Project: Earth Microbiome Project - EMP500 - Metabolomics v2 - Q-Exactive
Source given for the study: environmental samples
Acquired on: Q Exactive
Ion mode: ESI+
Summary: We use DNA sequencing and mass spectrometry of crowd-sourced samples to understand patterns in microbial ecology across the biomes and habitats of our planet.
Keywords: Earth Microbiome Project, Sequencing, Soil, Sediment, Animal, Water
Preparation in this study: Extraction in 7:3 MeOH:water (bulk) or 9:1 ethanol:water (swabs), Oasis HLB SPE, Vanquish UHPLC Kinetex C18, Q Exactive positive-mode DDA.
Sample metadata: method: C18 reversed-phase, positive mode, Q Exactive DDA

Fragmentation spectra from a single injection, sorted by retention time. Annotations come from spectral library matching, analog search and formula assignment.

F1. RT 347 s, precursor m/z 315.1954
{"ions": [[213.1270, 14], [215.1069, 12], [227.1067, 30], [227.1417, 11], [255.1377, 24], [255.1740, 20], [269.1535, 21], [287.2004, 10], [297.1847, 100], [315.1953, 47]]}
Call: The ion is C20H27O3+. Estimated probability 1.00.
Peak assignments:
  213.1270 C15H17O+
  215.1069 C14H15O2+
  227.1067 C15H15O2+ (loss of C5H12O)
  255.1377 C17H19O2+ (loss of C3H8O)
  255.1740 C18H23O+ (loss of C2H4O2)
  269.1535 C18H21O2+ (loss of C2H6O)
  287.2004 C19H27O2+ (loss of CO)
  297.1847 C20H25O2+ (loss of H2O)
  315.1953 C20H27O3+ precursor

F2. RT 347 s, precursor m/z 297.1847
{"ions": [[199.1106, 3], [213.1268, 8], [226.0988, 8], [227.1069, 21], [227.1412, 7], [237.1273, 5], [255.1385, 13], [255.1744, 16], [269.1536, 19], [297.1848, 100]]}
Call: The ion is C20H25O2+. Estimated probability 1.00.
Peak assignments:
  213.1268 C15H17O+ (loss of C5H8O)
  226.0988 C15H14O2+•
  227.1069 C15H15O2+ (loss of C5H10)
  237.1273 C17H17O+ (loss of C3H8O)
  255.1385 C17H19O2+ (loss of C3H6)
  255.1744 C18H23O+ (loss of C2H2O)
  269.1536 C18H21O2+ (loss of C2H4)
  297.1848 C20H25O2+ precursor

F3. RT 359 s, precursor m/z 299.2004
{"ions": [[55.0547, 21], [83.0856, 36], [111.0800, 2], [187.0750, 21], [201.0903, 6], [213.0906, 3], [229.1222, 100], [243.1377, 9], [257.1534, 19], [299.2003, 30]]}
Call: The ion is C20H27O2+. Estimated probability 1.00.
Peak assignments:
  55.0547 C4H7+
  83.0856 C6H11+
  187.0750 C12H11O2+
  201.0903 C13H13O2+ (loss of C7H14)
  229.1222 C15H17O2+ (loss of C5H10)
  243.1377 C16H19O2+ (loss of C4H8)
  257.1534 C17H21O2+ (loss of C3H6)
  299.2003 C20H27O2+ precursor

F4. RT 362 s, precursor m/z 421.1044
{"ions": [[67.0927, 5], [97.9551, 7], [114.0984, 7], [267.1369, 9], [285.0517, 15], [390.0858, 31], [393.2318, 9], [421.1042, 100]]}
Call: Unassigned.

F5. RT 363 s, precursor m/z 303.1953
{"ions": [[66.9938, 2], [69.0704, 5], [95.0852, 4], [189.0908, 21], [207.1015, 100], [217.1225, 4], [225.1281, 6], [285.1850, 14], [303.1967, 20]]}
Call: The ion is C19H27O3+. Estimated probability 1.00.
Peak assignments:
  69.0704 C5H9+
  189.0908 C12H13O2+
  207.1015 C12H15O3+ (loss of C7H12)
  217.1225 C14H17O2+ (loss of C5H10O)
  225.1281 C16H17O+ (loss of C3H10O2)
  285.1850 C19H25O2+ (loss of H2O)
  303.1967 C19H27O3+ precursor

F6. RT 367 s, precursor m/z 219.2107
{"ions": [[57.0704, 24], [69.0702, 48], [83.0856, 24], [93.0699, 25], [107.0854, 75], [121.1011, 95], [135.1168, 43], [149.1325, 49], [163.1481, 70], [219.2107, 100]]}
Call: The ion is C16H27+. Estimated probability 1.00.
Peak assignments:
  57.0704 C4H9+
  69.0702 C5H9+
  83.0856 C6H11+
  93.0699 C7H9+
  107.0854 C8H11+
  121.1011 C9H13+ (loss of C7H14)
  135.1168 C10H15+ (loss of C6H12)
  149.1325 C11H17+ (loss of C5H10)
  163.1481 C12H19+ (loss of C4H8)
  219.2107 C16H27+ precursor

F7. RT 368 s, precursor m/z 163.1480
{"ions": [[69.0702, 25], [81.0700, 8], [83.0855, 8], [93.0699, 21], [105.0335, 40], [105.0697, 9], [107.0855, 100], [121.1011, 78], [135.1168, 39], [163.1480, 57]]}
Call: The ion is C12H19+. Estimated probability 0.99.
Peak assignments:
  69.0702 C5H9+ (loss of C7H10)
  81.0700 C6H9+ (loss of C6H10)
  83.0855 C6H11+ (loss of C6H8)
  93.0699 C7H9+ (loss of C5H10)
  105.0697 C8H9+ (loss of C4H10)
  107.0855 C8H11+ (loss of C4H8)
  121.1011 C9H13+ (loss of C3H6)
  135.1168 C10H15+ (loss of C2H4)
  163.1480 C12H19+ precursor

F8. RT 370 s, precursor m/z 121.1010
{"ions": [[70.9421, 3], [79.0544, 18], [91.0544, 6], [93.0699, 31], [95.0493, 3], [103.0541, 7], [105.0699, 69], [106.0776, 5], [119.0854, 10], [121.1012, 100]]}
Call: The ion is C9H13+. Likely class: Benzene and substituted derivatives. Estimated probability 1.00.
Peak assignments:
  79.0544 C6H7+ (loss of C3H6)
  91.0544 C7H7+ (loss of C2H6)
  93.0699 C7H9+ (loss of C2H4)
  105.0699 C8H9+ (loss of CH4)
  121.1012 C9H13+ precursor

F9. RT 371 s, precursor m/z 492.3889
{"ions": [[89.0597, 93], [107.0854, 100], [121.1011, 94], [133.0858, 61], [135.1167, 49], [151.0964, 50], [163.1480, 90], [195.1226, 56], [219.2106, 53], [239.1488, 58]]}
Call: Ion C26H54NO7+, likely [M+NH4]+ of C26H50O7; structure open. Estimated probability 0.93.
Peak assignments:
  107.0854 C8H11+
  121.1011 C9H13+
  135.1167 C10H15+
  151.0964 C6H15O4+
  163.1480 C12H19+
  195.1226 C8H19O5+
  219.2106 C16H27+
  239.1488 C10H23O6+

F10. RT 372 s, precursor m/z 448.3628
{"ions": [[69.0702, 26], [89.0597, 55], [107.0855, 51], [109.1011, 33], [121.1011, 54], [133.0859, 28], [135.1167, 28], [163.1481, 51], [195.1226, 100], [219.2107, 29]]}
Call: Ion C24H50NO6+, likely [M+NH4]+ of C24H46O6; structure open. Estimated probability 0.97.
Peak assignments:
  69.0702 C5H9+
  107.0855 C8H11+
  109.1011 C8H13+
  121.1011 C9H13+
  135.1167 C10H15+
  163.1481 C12H19+
  195.1226 C8H19O5+
  219.2107 C16H27+

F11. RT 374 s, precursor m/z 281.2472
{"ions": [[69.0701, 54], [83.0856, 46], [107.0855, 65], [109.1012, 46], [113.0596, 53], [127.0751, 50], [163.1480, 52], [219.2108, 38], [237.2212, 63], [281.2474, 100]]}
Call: The ion is C18H33O2+. Estimated probability 1.00.
Peak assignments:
  69.0701 C5H9+
  83.0856 C6H11+
  107.0855 C8H11+
  109.1012 C8H13+
  113.0596 C6H9O2+
  127.0751 C7H11O2+
  163.1480 C12H19+
  219.2108 C16H27+ (loss of C2H6O2)
  237.2212 C16H29O+ (loss of C2H4O)
  281.2474 C18H33O2+ precursor

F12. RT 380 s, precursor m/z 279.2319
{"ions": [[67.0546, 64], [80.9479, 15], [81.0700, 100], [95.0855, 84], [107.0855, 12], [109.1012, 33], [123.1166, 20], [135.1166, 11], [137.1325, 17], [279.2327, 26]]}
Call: The ion is C18H31O2+. Likely class: Fatty Acyls. Estimated probability 1.00.
Peak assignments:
  67.0546 C5H7+
  81.0700 C6H9+
  95.0855 C7H11+
  107.0855 C8H11+
  109.1012 C8H13+
  123.1166 C9H15+
  135.1166 C10H15+
  137.1325 C10H17+
  279.2327 C18H31O2+ precursor

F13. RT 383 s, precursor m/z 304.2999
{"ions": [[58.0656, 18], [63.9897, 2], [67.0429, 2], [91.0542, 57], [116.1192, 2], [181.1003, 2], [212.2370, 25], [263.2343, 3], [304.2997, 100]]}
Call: [M]+ of C21H38N: Benzododecinium, CCCCCCCCCCCC[N+](C)(C)Cc1ccccc1, or an isomer much like it. Likely class: Benzene and substituted derivatives. Estimated probability 0.96.
Peak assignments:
  58.0656 C3H8N+
  91.0542 C7H7+
  212.2370 C14H30N+ (loss of C7H8)
  304.2997 C21H38N+ precursor
Structure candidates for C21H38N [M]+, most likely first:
  Benzododecinium, CCCCCCCCCCCC[N+](C)(C)Cc1ccccc1 (0.96)
  none of these (0.04)

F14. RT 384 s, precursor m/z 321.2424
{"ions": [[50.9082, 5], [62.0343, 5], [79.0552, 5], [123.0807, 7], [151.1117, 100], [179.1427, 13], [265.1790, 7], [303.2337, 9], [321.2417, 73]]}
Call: The ion is C20H33O3+. Estimated probability 0.99.
Peak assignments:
  79.0552 C6H7+
  123.0807 C8H11O+
  151.1117 C10H15O+
  179.1427 C12H19O+
  265.1790 C16H25O3+ (loss of C4H8)
  321.2417 C20H33O3+ precursor

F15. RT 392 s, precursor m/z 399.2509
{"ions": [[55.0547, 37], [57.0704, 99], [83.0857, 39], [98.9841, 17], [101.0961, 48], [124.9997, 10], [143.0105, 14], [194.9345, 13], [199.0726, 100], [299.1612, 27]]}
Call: C18H39O7P, seen as [M+H]+; assigned to Tri(butoxyethyl)phosphate, CCCCOCCOP(=O)(OCCOCCCC)OCCOCCCC. Likely class: Organic phosphoric acids and derivatives. Estimated probability 0.97.
Peak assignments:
  55.0547 C4H7+
  57.0704 C4H9+ (piece *CCCC)
  83.0857 C6H11+
  98.9841 H4O4P+
  101.0961 C6H13O+ (piece *CCOCCCC)
  124.9997 C2H6O4P+
  143.0105 C2H8O5P+
  199.0726 C6H16O5P+
  299.1612 C12H28O6P+ (piece *OP(=O)(OCCOCCCC)OCCOCCCC)
Structure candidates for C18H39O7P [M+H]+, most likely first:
  Tri(butoxyethyl)phosphate, CCCCOCCOP(=O)(OCCOCCCC)OCCOCCCC (0.97)
  none of these (0.03)

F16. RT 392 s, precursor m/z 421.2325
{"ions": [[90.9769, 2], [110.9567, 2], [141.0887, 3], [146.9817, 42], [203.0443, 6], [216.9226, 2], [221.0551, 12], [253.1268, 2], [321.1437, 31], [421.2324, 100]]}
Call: Ion C18H39NaO7P+, likely [M+Na]+ of C18H39O7P; structure open. Likely class: Organic phosphoric acids and derivatives. Estimated probability 1.00.
Peak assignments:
  141.0887 C6H14NaO2+
  146.9817 C2H5NaO4P+
  203.0443 C6H13NaO4P+
  221.0551 C6H15NaO5P+
  321.1437 C12H27NaO6P+
  421.2324 C18H39NaO7P+ precursor
Structure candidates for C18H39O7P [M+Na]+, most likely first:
  Tri(butoxyethyl)phosphate, CCCCOCCOP(=O)(OCCOCCCC)OCCOCCCC (0.17)
  none of these (0.83)

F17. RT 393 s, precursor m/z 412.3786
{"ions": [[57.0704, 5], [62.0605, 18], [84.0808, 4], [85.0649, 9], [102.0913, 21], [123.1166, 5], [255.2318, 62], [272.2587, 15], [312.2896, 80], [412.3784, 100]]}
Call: Ion C25H50NO3+, likely [M+H]+ of C25H49NO3; structure open. Likely class: Fatty Acyls. Estimated probability 0.89.
Peak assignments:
  57.0704 C4H9+
  62.0605 C2H8NO+
  84.0808 C5H10N+
  85.0649 C5H9O+
  102.0913 C5H12NO+
  123.1166 C9H15+
  255.2318 C16H31O2+
  272.2587 C16H34NO2+
  312.2896 C19H38NO2+
  412.3784 C25H50NO3+ precursor
Structure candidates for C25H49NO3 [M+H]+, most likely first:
  CCCCCCCCCCCCCC(=O)OCCN1C(C)(C)CC(O)CC1(C)C (in silico) (0.18)
  none of these (0.82)

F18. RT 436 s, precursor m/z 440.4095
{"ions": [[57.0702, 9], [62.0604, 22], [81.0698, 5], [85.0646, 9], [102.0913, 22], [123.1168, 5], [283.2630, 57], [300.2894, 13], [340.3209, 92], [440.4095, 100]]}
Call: Ion C27H54NO3+, likely [M+H]+ of C27H53NO3; structure open. Likely class: Fatty Acyls. Estimated probability 0.98.
Peak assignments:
  57.0702 C4H9+
  62.0604 C2H8NO+
  81.0698 C6H9+
  85.0646 C5H9O+
  102.0913 C5H12NO+
  123.1168 C9H15+
  283.2630 C18H35O2+
  300.2894 C18H38NO2+
  340.3209 C21H42NO2+
  440.4095 C27H54NO3+ precursor
Structure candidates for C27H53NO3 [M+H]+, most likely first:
  CCCCCCCCCCCCCCCC(=O)OCCN1C(C)(C)CC(O)CC1(C)C (in silico) (0.20)
  none of these (0.80)

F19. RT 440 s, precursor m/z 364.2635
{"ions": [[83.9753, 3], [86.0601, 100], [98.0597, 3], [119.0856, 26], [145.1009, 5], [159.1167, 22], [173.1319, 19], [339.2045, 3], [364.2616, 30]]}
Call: The ion is C25H34NO+. Estimated probability 0.96.
Peak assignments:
  86.0601 C4H8NO+
  119.0856 C9H11+
  145.1009 C11H13+
  159.1167 C12H15+
  173.1319 C13H17+
  364.2616 C25H34NO+ precursor

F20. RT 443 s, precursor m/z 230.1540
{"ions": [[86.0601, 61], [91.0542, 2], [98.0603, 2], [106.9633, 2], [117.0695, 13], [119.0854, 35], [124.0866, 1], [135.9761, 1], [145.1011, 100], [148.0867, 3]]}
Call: The ion is C15H20NO+. Estimated probability 0.99.
Peak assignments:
  86.0601 C4H8NO+
  117.0695 C9H9+
  119.0854 C9H11+
  145.1011 C11H13+ (loss of C4H7NO)

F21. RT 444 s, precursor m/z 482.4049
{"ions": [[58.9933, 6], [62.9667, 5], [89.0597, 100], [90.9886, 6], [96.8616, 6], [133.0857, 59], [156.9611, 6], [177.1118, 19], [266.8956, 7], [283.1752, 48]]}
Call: Ion C25H56NO7+, likely [M+NH4]+ of C25H52O7; structure open. Likely class: Organooxygen compounds. Estimated probability 0.92.
Peak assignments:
  283.1752 C12H27O7+
Structure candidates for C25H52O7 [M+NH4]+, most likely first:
  CCCCCCCCCCCCCOCCOCCOCCOCCOCCOCCO (0.28)
  CCCCCCCCCCCC(C)OCCOCCOCCOCCOCCOCCO (in silico) (0.06)
  none of these (0.66)

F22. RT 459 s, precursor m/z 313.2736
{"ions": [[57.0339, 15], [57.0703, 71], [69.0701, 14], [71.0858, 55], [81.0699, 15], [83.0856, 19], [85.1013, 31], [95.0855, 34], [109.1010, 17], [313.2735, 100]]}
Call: The ion is C19H37O3+. Likely class: Glycerolipids. Estimated probability 1.00.
Peak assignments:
  57.0339 C3H5O+
  57.0703 C4H9+
  69.0701 C5H9+
  71.0858 C5H11+
  81.0699 C6H9+
  83.0856 C6H11+
  85.1013 C6H13+
  95.0855 C7H11+
  109.1010 C8H13+
  313.2735 C19H37O3+ precursor

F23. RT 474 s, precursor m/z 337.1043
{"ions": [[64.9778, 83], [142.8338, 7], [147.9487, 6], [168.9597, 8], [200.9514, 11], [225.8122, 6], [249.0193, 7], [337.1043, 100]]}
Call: Not annotated.

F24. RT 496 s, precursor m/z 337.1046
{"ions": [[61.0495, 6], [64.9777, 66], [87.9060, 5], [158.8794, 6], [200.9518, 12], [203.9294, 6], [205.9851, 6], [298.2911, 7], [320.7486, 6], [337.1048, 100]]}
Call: No annotation.

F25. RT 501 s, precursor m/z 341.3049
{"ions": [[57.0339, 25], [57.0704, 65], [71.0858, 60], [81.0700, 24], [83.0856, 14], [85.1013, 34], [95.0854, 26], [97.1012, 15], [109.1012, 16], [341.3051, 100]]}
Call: The ion is C21H41O3+. Likely class: Glycerolipids. Estimated probability 1.00.
Peak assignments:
  57.0339 C3H5O+
  57.0704 C4H9+
  71.0858 C5H11+
  81.0700 C6H9+
  83.0856 C6H11+
  85.1013 C6H13+
  95.0854 C7H11+
  97.1012 C7H13+
  109.1012 C8H13+
  341.3051 C21H41O3+ precursor

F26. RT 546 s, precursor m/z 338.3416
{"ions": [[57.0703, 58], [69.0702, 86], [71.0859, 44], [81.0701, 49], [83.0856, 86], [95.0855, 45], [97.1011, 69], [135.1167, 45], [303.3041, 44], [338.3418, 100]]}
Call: C22H43NO, seen as [M+H]+: FA 22:1 amide. (fatty acid amide).
Peak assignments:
  57.0703 C4H9+
  69.0702 C5H9+
  71.0859 C5H11+
  81.0701 C6H9+
  83.0856 C6H11+
  95.0855 C7H11+
  97.1011 C7H13+
  135.1167 C10H15+
  303.3041 C22H39+ (loss of H2O + NH3)
  338.3418 C22H44NO+ precursor

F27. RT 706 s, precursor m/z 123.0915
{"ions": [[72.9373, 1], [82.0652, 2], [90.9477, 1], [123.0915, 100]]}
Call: The ion is C7H11N2+. Estimated probability 1.00.
Peak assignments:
  82.0652 C5H8N+ (loss of C2H3N)
  123.0915 C7H11N2+ precursor

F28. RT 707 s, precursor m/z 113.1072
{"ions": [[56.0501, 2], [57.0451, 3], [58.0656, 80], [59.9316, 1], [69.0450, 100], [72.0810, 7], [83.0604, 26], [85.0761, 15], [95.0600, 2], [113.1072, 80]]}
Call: Ion C6H13N2+, likely [M+H]+ of C6H12N2; structure open. Likely class: Organonitrogen compounds. Estimated probability 0.81.
Peak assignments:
  58.0656 C3H8N+ (loss of C3H5N)
  69.0450 C3H5N2+ (loss of C3H8)
  72.0810 C4H10N+ (loss of C2H3N)
  83.0604 C4H7N2+ (loss of C2H6)
  85.0761 C4H9N2+ (loss of C2H4)
  113.1072 C6H13N2+ precursor
Structure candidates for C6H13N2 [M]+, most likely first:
  cyanomethyl-ethyl-dimethylazanium, CC[N+](C)(C)CC#N (0.15)
  none of these (0.85)

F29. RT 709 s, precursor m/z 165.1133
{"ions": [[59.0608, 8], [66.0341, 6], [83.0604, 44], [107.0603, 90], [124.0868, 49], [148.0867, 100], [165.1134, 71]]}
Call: The ion is C8H13N4+. Estimated probability 1.00.
Peak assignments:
  59.0608 C2H7N2+
  66.0341 C4H4N+ (loss of C4H9N3)
  83.0604 C4H7N2+ (loss of C4H6N2)
  107.0603 C6H7N2+ (loss of C2H6N2)
  124.0868 C6H10N3+ (loss of C2H3N)
  148.0867 C8H10N3+ (loss of NH3)
  165.1134 C8H13N4+ precursor

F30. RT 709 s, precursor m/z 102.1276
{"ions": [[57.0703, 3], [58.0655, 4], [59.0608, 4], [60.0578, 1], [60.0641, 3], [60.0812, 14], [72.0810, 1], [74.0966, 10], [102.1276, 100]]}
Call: The ion is C6H16N+. Likely class: Organonitrogen compounds. Estimated probability 1.00.
Peak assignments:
  57.0703 C4H9+ (loss of C2H7N)
  58.0655 C3H8N+ (loss of C3H8)
  60.0812 C3H10N+ (loss of C3H6)
  72.0810 C4H10N+ (loss of C2H6)
  74.0966 C4H12N+ (loss of C2H4)
  102.1276 C6H16N+ precursor

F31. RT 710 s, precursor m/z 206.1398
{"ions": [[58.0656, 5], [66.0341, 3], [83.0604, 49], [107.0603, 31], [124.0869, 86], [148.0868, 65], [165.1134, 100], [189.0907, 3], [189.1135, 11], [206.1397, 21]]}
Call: The ion is C10H16N5+. Estimated probability 1.00.
Peak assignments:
  58.0656 C3H8N+
  83.0604 C4H7N2+
  107.0603 C6H7N2+ (loss of C4H9N3)
  124.0869 C6H10N3+ (loss of C4H6N2)
  148.0868 C8H10N3+ (loss of C2H6N2)
  165.1134 C8H13N4+ (loss of C2H3N)
  189.1135 C10H13N4+ (loss of NH3)
  206.1397 C10H16N5+ precursor
